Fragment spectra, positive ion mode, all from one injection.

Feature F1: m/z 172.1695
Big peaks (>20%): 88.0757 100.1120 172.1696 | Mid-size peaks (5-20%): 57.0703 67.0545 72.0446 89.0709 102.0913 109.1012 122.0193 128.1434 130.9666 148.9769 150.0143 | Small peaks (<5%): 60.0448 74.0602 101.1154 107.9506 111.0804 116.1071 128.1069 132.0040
C10H22NO+; most likely C10H21NO as [M+H]+. No structure assigned. Elutes at 4.4 min.
Fragment ions: 172.1696 precursor; 128.1434 C8H18N+ (C2H4O lost); 128.1069 C7H14NO+ (C3H8 lost); 116.1071 C6H14NO+ (C4H8 lost); 109.1012 C8H13+ (C2H9NO lost); 102.0913 C5H12NO+ (C5H10 lost); 100.1120 C6H14N+ (C4H8O lost); 88.0757 C4H10NO+ (C6H12 lost); 74.0602 C3H8NO+ (C7H14 lost); 72.0446 C3H6NO+; 67.0545 C5H7+; 60.0448 C2H6NO+; 57.0703 C4H9+
Possible structures for C10H21NO [M+H]+ (probability): N,N-Dimethyloctanamide, CCCCCCCC(=O)N(C)C (0.08); N-pentylpentanamide, CCCCCNC(=O)CCCC (0.05); Decanamide, CCCCCCCCCC(N)=O (0.05); other (0.82)

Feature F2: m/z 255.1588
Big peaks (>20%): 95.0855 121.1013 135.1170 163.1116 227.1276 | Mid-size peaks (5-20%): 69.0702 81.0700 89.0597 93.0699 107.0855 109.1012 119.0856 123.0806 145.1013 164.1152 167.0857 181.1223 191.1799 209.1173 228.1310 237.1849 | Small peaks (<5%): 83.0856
C14H23O4+; most likely C14H22O4 as [M+H]+. No structure assigned. Elutes at 4.6 min.
Fragment ions: 227.1276 C12H19O4+ (C2H4 lost); 209.1173 C12H17O3+ (C2H6O lost); 181.1223 C11H17O2+ (C3H6O2 lost); 167.0857 C13H11+ (CH12O4 lost); 163.1116 C11H15O+ (C3H8O3 lost); 145.1013 C11H13+; 135.1170 C10H15+; 123.0806 C8H11O+; 121.1013 C9H13+; 119.0856 C9H11+; 109.1012 C8H13+; 107.0855 C8H11+; 95.0855 C7H11+; 93.0699 C7H9+; 83.0856 C6H11+; 81.0700 C6H9+; 69.0702 C5H9+

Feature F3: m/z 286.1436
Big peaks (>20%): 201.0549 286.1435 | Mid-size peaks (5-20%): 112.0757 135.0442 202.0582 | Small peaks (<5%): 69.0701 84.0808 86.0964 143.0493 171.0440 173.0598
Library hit: Piperine; C17H19NO3; [M+H]+; O=C(C=CC=Cc1ccc2c(c1)OCO2)N1CCCCC1. Elutes at 4.6 min.
Fragment ions: 286.1435 precursor; 201.0549 C12H9O3+ (C5H11N lost); 173.0598 C11H9O2+; 171.0440 C11H7O2+; 143.0493 C10H7O+; 135.0442 C8H7O2+; 112.0757 C6H10NO+; 86.0964 C5H12N+; 84.0808 C5H10N+ tetrahydropyridinium (piperidine type); 69.0701 C5H9+

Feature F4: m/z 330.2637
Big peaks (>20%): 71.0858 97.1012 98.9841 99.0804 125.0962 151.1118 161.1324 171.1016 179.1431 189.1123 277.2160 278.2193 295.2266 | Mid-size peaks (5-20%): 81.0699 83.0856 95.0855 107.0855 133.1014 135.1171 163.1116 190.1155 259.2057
C18H36NO4+; most likely C18H32O4 as [M+NH4]+. No structure assigned. Elutes at 4.6 min.
Fragment ions: 295.2266 C18H31O3+ (H2O + NH3 lost); 277.2160 C18H29O2+ (2 H2O + NH3 lost); 259.2057 C18H27O+ (H9NO3 lost); 189.1123 C9H17O4+; 179.1431 C12H19O+; 171.1016 C9H15O3+; 163.1116 C11H15O+; 161.1324 C12H17+; 151.1118 C10H15O+; 135.1171 C10H15+; 133.1014 C10H13+; 125.0962 C8H13O+; 107.0855 C8H11+; 99.0804 C6H11O+; 97.1012 C7H13+; 95.0855 C7H11+; 83.0856 C6H11+; 81.0699 C6H9+; 71.0858 C5H11+

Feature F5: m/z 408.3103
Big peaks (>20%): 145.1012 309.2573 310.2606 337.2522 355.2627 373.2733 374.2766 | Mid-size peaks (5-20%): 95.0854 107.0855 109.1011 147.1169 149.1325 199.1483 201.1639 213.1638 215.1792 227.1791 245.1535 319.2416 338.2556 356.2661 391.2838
[M+NH4]+ of C24H38O4. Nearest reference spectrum 12-Ketolithocholic acid, CC(CCC(=O)O)C1CCC2C3CCC4CC(O)CCC4(C)C3CC(=O)C12C; the fit is partial, so an isomer is as likely. Elutes at 4.7 min.
Fragment ions: 391.2838 C24H39O4+ (NH3 lost); 373.2733 C24H37O3+ (H2O + NH3 lost); 355.2627 C24H35O2+ (2 H2O + NH3 lost); 337.2522 C24H33O+ (H9NO3 lost); 309.2573 C23H33+ (CH9NO4 lost); 215.1792 C16H23+; 213.1638 C16H21+; 201.1639 C15H21+; 199.1483 C15H19+; 149.1325 C11H17+; 147.1169 C11H15+; 145.1012 C11H13+; 109.1011 C8H13+; 107.0855 C8H11+; 95.0854 C7H11+

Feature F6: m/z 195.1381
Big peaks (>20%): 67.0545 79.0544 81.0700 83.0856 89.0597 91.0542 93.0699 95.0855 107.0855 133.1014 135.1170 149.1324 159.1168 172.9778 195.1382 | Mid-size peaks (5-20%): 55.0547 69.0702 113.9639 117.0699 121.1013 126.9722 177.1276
Ion formula C12H19O2+; adduct and structure open. Possibly formed in the source. Elutes at 4.7 min.
Fragment ions: 195.1382 precursor; 177.1276 C12H17O+ (H2O lost); 159.1168 C12H15+ (2 H2O lost); 149.1324 C11H17+ (CH2O2 lost); 135.1170 C10H15+ (C2H4O2 lost); 133.1014 C10H13+ (C2H6O2 lost); 121.1013 C9H13+ (C3H6O2 lost); 117.0699 C9H9+ (C3H10O2 lost); 107.0855 C8H11+ (C4H8O2 lost); 95.0855 C7H11+; 93.0699 C7H9+; 91.0542 C7H7+; 83.0856 C6H11+; 81.0700 C6H9+; 79.0544 C6H7+; 69.0702 C5H9+; 67.0545 C5H7+; 55.0547 C4H7+

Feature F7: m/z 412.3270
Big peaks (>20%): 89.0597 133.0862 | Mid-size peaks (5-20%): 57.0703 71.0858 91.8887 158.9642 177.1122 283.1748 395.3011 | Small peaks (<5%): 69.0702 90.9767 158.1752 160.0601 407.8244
C20H46NO7+; most likely C20H42O7 as [M+NH4]+. No structure assigned. Elutes at 4.8 min.
Fragment ions: 395.3011 C20H43O7+ (NH3 lost); 283.1748 C12H27O7+; 177.1122 C8H17O4+; 133.0862 C6H13O3+; 89.0597 C4H9O2+; 71.0858 C5H11+; 57.0703 C4H9+
Possible structures for C20H42O7 [M+NH4]+ (probability): CCCCCCCCOCCOCCOCCOCCOCCOCCO (0.47); CCCCC(CC)COCCOCCOCCOCCOCCOCCO (0.04); other (0.49)

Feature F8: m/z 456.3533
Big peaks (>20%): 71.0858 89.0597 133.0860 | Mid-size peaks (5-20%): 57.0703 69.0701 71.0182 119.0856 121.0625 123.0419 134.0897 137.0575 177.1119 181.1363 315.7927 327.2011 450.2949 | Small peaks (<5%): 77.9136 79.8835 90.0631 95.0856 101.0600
C22H50NO8+; most likely C22H46O8 as [M+NH4]+. No structure assigned. Elutes at 4.8 min.
Fragment ions: 327.2011 C14H31O8+; 177.1119 C8H17O4+; 133.0860 C6H13O3+; 119.0856 C9H11+; 101.0600 C5H9O2+; 95.0856 C7H11+; 89.0597 C4H9O2+; 71.0858 C5H11+; 69.0701 C5H9+; 57.0703 C4H9+
Possible structures for C22H46O8 [M+NH4]+ (probability): CCCCCCCCOCCOCCOCCOCCOCCOCCOCCO (0.47); CCCCC(CC)COCCOCCOCCOCCOCCOCCOCCO (0.09); other (0.44)

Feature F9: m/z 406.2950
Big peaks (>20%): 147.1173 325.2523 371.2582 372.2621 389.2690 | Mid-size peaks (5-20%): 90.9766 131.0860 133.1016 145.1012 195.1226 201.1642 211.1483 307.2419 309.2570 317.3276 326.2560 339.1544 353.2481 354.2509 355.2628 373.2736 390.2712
C24H40NO4+; most likely C24H36O4 as [M+NH4]+. No structure assigned. Elutes at 4.8 min.
Fragment ions: 389.2690 C24H37O4+ (NH3 lost); 371.2582 C24H35O3+ (H2O + NH3 lost); 353.2481 C24H33O2+ (2 H2O + NH3 lost); 325.2523 C23H33O+ (CH7NO3 lost); 309.2570 C23H33+ (CH7NO4 lost); 307.2419 C23H31+ (CH9NO4 lost); 211.1483 C16H19+; 201.1642 C15H21+; 147.1173 C11H15+; 145.1012 C11H13+; 133.1016 C10H13+; 131.0860 C10H11+
Possible structures for C24H36O4 [M+NH4]+ (probability): 3,12-Diketocholanic acid, CC(CCC(=O)O)C1CCC2C3CCC4CC(=O)CCC4(C)C3CC(=O)C12C (0.45); 3,7-Diketocholanic acid, CC(CCC(=O)O)C1CCC2C3C(=O)CC4CC(=O)CCC4(C)C3CCC12C (0.07); other (0.48)

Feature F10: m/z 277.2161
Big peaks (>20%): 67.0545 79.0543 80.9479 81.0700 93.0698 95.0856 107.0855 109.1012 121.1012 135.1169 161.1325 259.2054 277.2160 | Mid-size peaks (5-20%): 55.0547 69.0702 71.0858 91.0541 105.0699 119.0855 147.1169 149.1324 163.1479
Ion formula C18H29O2+; adduct and structure open. Elutes at 4.9 min.
Fragment ions: 277.2160 precursor; 259.2054 C18H27O+ (H2O lost); 163.1479 C12H19+; 161.1325 C12H17+; 149.1324 C11H17+; 147.1169 C11H15+; 135.1169 C10H15+; 121.1012 C9H13+; 119.0855 C9H11+; 109.1012 C8H13+; 107.0855 C8H11+; 105.0699 C8H9+; 95.0856 C7H11+; 93.0698 C7H9+; 91.0541 C7H7+; 81.0700 C6H9+; 79.0543 C6H7+; 71.0858 C5H11+; 69.0702 C5H9+; 67.0545 C5H7+; 55.0547 C4H7+

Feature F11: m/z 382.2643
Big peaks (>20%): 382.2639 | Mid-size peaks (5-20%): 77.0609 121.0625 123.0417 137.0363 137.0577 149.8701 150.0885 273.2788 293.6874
No confident match or formula. Elutes at 4.9 min.

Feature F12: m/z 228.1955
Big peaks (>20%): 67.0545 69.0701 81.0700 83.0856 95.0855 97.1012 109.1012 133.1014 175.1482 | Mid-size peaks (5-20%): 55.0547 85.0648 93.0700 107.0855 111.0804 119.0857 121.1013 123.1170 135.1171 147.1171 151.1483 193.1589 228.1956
Ion formula C13H26NO2+; adduct and structure open. Class: Fatty Acyls. Elutes at 4.9 min.
Fragment ions: 228.1956 precursor; 193.1589 C13H21O+ (H2O + NH3 lost); 175.1482 C13H19+ (2 H2O + NH3 lost); 151.1483 C11H19+ (C2H7NO2 lost); 147.1171 C11H15+ (C2H11NO2 lost); 135.1171 C10H15+ (C3H11NO2 lost); 133.1014 C10H13+ (C3H13NO2 lost); 123.1170 C9H15+; 121.1013 C9H13+; 119.0857 C9H11+; 111.0804 C7H11O+; 109.1012 C8H13+; 107.0855 C8H11+; 97.1012 C7H13+; 95.0855 C7H11+; 93.0700 C7H9+; 85.0648 C5H9O+; 83.0856 C6H11+; 81.0700 C6H9+; 69.0701 C5H9+; 67.0545 C5H7+; 55.0547 C4H7+

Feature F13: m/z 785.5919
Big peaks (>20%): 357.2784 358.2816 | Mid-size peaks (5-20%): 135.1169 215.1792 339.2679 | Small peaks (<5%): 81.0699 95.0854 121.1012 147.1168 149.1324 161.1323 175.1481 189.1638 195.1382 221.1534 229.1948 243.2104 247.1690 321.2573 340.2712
Ion formula C48H81O8+; adduct and structure open. Elutes at 4.9 min.
Fragment ions: 357.2784 C24H37O2+; 339.2679 C24H35O+; 321.2573 C24H33+; 243.2104 C18H27+; 215.1792 C16H23+; 195.1382 C12H19O2+; 135.1169 C10H15+
Possible structures for C24H40O4 [2M+H]+ (probability): Deoxycholic acid, CC(CCC(=O)O)C1CCC2C3CCC4CC(O)CCC4(C)C3CC(O)C12C (0.30); ChenoDeoxyCholic acid, CC(CCC(=O)O)C1CCC2C3C(O)CC4CC(O)CCC4(C)C3CCC12C (0.13); Hyodeoxycholic acid, CC(CCC(=O)O)C1CCC2C3CC(O)C4CC(O)CCC4(C)C3CCC12C (0.05); CC(CCC(=O)O)C1CCC2C3CCC4CC(O)CCC4(C)C3C(O)CC12C (0.04); 1beta,3alpha-Dihydroxy-5beta-cholan-24-oic Acid, CC(CCC(=O)O)C1CCC2C3CCC4CC(O)CC(O)C4(C)C3CCC12C (0.03); other (0.45)

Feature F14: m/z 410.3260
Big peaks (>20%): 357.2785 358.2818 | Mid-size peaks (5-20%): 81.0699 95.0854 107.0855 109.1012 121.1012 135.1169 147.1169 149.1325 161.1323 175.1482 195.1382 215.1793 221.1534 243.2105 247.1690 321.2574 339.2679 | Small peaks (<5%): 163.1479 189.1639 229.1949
Deoxycholic acid, C24H40O4, [M+NH4]+, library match (level 2). SMILES CC(CCC(=O)O)C1CCC2C3CCC4CC(O)CCC4(C)C3CC(O)C12C Alternative with the same formula: ChenoDeoxyCholic acid (CC(CCC(=O)O)C1CCC2C3C(O)CC4CC(O)CCC4(C)C3CCC12C). Elutes at 4.9 min.
Fragment ions: 357.2785 C24H37O2+ (2 H2O + NH3 lost); 339.2679 C24H35O+ (H9NO3 lost); 321.2574 C24H33+ (H11NO4 lost); 221.1534 C14H21O2+; 215.1793 C16H23+; 195.1382 C12H19O2+; 189.1639 C14H21+; 175.1482 C13H19+; 163.1479 C12H19+; 161.1323 C12H17+; 149.1325 C11H17+; 147.1169 C11H15+; 135.1169 C10H15+; 121.1012 C9H13+; 109.1012 C8H13+; 107.0855 C8H11+; 95.0854 C7H11+; 81.0699 C6H9+

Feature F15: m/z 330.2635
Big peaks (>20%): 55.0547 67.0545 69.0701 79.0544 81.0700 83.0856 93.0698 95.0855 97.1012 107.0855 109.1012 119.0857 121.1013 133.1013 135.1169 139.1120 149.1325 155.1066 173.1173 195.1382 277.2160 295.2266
C18H36NO4+; most likely C18H32O4 as [M+NH4]+. No structure assigned. Elutes at 5.0 min.
Fragment ions: 295.2266 C18H31O3+ (H2O + NH3 lost); 277.2160 C18H29O2+ (2 H2O + NH3 lost); 173.1173 C9H17O3+; 155.1066 C9H15O2+; 149.1325 C11H17+; 139.1120 C9H15O+; 135.1169 C10H15+; 133.1013 C10H13+; 121.1013 C9H13+; 119.0857 C9H11+; 109.1012 C8H13+; 107.0855 C8H11+; 97.1012 C7H13+; 95.0855 C7H11+; 93.0698 C7H9+; 83.0856 C6H11+; 81.0700 C6H9+; 79.0544 C6H7+; 69.0701 C5H9+; 67.0545 C5H7+; 55.0547 C4H7+

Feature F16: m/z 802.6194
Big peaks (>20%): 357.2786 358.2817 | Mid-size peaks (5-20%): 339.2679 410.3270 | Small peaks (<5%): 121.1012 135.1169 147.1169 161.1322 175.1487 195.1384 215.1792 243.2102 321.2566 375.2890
Ion formula C48H84NO8+; adduct and structure open. This ion alone may not settle the call. Elutes at 5.0 min.
Fragment ions: 410.3270 C24H44NO4+; 375.2890 C24H39O3+; 357.2786 C24H37O2+; 339.2679 C24H35O+; 243.2102 C18H27+; 195.1384 C12H19O2+; 135.1169 C10H15+

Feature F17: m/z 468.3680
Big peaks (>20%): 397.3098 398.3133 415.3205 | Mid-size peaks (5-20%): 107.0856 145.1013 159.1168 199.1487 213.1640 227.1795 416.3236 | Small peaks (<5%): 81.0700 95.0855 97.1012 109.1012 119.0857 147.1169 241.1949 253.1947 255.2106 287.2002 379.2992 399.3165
trihydroxycholestanoic acid, C27H46O5, [M+NH4]+, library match (level 2). SMILES CC(CCCC(C)C1CCC2C3C(O)CC4CC(O)CCC4(C)C3CC(O)C12C)C(=O)O. Elutes at 5.0 min.
Fragment ions: 415.3205 C27H43O3+ (2 H2O + NH3 lost); 397.3098 C27H41O2+ (H9NO3 lost); 379.2992 C27H39O+ (H11NO4 lost); 255.2106 C19H27+; 253.1947 C19H25+; 241.1949 C18H25+; 227.1795 C17H23+; 213.1640 C16H21+; 199.1487 C15H19+; 159.1168 C12H15+; 147.1169 C11H15+; 145.1013 C11H13+; 119.0857 C9H11+; 109.1012 C8H13+; 107.0856 C8H11+; 97.1012 C7H13+; 95.0855 C7H11+; 81.0700 C6H9+

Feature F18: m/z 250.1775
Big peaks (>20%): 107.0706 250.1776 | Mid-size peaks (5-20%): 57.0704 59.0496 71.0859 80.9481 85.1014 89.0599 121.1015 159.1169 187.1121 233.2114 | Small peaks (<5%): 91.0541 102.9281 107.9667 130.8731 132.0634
Ion formula C13H25NNaO2+; adduct and structure open. This ion alone may not settle the call. Elutes at 5.1 min.
Fragment ions: 250.1776 precursor; 159.1169 C12H15+ (CH10NNaO2 lost); 121.1015 C9H13+; 91.0541 C7H7+; 85.1014 C6H13+; 71.0859 C5H11+; 59.0496 C3H7O+; 57.0704 C4H9+

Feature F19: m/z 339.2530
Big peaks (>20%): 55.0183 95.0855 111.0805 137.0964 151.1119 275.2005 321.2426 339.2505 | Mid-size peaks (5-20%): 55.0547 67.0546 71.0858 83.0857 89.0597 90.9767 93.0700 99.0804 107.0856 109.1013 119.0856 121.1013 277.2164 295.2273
Not annotated. Elutes at 5.1 min.

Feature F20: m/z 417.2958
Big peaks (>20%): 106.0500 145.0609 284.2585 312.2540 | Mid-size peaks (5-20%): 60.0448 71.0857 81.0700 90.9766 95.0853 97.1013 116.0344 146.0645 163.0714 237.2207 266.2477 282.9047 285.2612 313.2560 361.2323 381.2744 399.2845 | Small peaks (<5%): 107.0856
C21H41N2O6+; most likely C21H40N2O6 as [M+H]+. No structure assigned. Elutes at 5.1 min.
Fragment ions: 399.2845 C21H39N2O5+ (H2O lost); 381.2744 C21H37N2O4+ (2 H2O lost); 312.2540 C18H34NO3+; 284.2585 C17H34NO2+; 266.2477 C17H32NO+; 237.2207 C16H29O+; 163.0714 C5H11N2O4+; 145.0609 C5H9N2O3+; 116.0344 C4H6NO3+; 107.0856 C8H11+; 106.0500 C3H8NO3+; 97.1013 C7H13+; 95.0853 C7H11+; 81.0700 C6H9+; 71.0857 C5H11+; 60.0448 C2H6NO+
Possible structures for C21H40N2O6 [M+H]+ (probability): CCCCCCCCCCCCCC(O)CC(=O)NCC(=O)NC(CO)C(=O)O (in silico) (0.15); CC(C)CCCCCCCCCCC(O)CC(=O)NCC(=O)NC(CO)C(=O)O (in silico) (0.06); other (0.79)

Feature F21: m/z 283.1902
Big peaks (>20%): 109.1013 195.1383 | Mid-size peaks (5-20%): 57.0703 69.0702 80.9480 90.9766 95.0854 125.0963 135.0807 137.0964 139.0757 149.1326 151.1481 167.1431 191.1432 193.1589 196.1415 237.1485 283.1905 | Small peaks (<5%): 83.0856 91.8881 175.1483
C16H27O4+; most likely C16H26O4 as [M+H]+. No structure assigned. Elutes at 5.2 min.
Fragment ions: 283.1905 precursor; 237.1485 C14H21O3+ (C2H6O lost); 195.1383 C12H19O2+ (C4H8O2 lost); 193.1589 C13H21O+ (C3H6O3 lost); 191.1432 C13H19O+ (C3H8O3 lost); 175.1483 C13H19+; 167.1431 C11H19O+; 151.1481 C11H19+; 149.1326 C11H17+; 139.0757 C8H11O2+; 137.0964 C9H13O+; 135.0807 C9H11O+; 125.0963 C8H13O+; 109.1013 C8H13+; 95.0854 C7H11+; 83.0856 C6H11+; 69.0702 C5H9+; 57.0703 C4H9+

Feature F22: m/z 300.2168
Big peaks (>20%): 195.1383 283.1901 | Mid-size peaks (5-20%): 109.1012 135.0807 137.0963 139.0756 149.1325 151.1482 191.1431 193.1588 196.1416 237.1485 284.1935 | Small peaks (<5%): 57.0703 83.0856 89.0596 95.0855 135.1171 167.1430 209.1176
Ion formula C16H30NO4+; adduct and structure open. Elutes at 5.2 min.
Fragment ions: 283.1901 C16H27O4+ (NH3 lost); 237.1485 C14H21O3+ (C2H9NO lost); 195.1383 C12H19O2+; 193.1588 C13H21O+; 191.1431 C13H19O+; 167.1430 C11H19O+; 151.1482 C11H19+; 149.1325 C11H17+; 139.0756 C8H11O2+; 137.0963 C9H13O+; 135.0807 C9H11O+; 109.1012 C8H13+; 95.0855 C7H11+

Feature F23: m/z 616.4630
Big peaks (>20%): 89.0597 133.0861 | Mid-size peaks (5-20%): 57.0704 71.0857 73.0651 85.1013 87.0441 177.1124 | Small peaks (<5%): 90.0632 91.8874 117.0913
C30H66NO11+; most likely C30H62O11 as [M+NH4]+. No structure assigned. Elutes at 5.3 min.
Fragment ions: 177.1124 C8H17O4+; 133.0861 C6H13O3+; 89.0597 C4H9O2+; 87.0441 C4H7O2+; 85.1013 C6H13+; 73.0651 C4H9O+; 71.0857 C5H11+; 57.0704 C4H9+
Possible structures for C30H62O11 [M+NH4]+ (probability): CCCCCCCCCCOCCOCCOCCOCCOCCOCCOCCOCCOCCOCCO (0.46); other (0.54)

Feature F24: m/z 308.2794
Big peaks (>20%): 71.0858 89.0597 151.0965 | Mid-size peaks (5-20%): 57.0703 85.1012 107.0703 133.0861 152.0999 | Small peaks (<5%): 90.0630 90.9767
C16H38NO4+; most likely C16H34O4 as [M+NH4]+. No structure assigned. Elutes at 5.4 min.
Fragment ions: 151.0965 C6H15O4+; 107.0703 C4H11O3+; 85.1012 C6H13+; 71.0858 C5H11+; 57.0703 C4H9+
Possible structures for C16H34O4 [M+NH4]+ (probability): 2-[2-(2-decoxyethoxy)ethoxy]ethanol, CCCCCCCCCCOCCOCCOCCO (0.49); 2-[2-[2-(8-methylnonoxy)ethoxy]ethoxy]ethanol, CC(C)CCCCCCCOCCOCCOCCO (0.14); 2-[2-[2-(3-methylnonoxy)ethoxy]ethoxy]ethanol, CCCCCCC(C)CCOCCOCCOCCO (0.06); 2-[2-[2-(7-methylnonoxy)ethoxy]ethoxy]ethanol, CCC(C)CCCCCCOCCOCCOCCO (0.04); other (0.27)

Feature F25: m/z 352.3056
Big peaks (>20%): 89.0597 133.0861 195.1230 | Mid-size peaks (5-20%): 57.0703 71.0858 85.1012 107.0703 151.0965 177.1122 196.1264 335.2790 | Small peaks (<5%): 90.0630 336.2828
C18H42NO5+; most likely C18H38O5 as [M+NH4]+. No structure assigned. Elutes at 5.4 min.
Fragment ions: 335.2790 C18H39O5+ (NH3 lost); 195.1230 C8H19O5+; 151.0965 C6H15O4+; 107.0703 C4H11O3+; 85.1012 C6H13+; 71.0858 C5H11+; 57.0703 C4H9+
Possible structures for C18H38O5 [M+NH4]+ (probability): 2-[2-[2-(2-decoxyethoxy)ethoxy]ethoxy]ethanol, CCCCCCCCCCOCCOCCOCCOCCO (0.37); 2-[2-[2-[2-(8-methylnonoxy)ethoxy]ethoxy]ethoxy]ethanol, CC(C)CCCCCCCOCCOCCOCCOCCO (0.05); other (0.58)

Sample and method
Species: Homo sapiens
Instrument: Q Exactive
Material: stool
Clinical group: schizophrenia
Method: positive mode, Q Exactive
Project: Schizophrenia and aging study
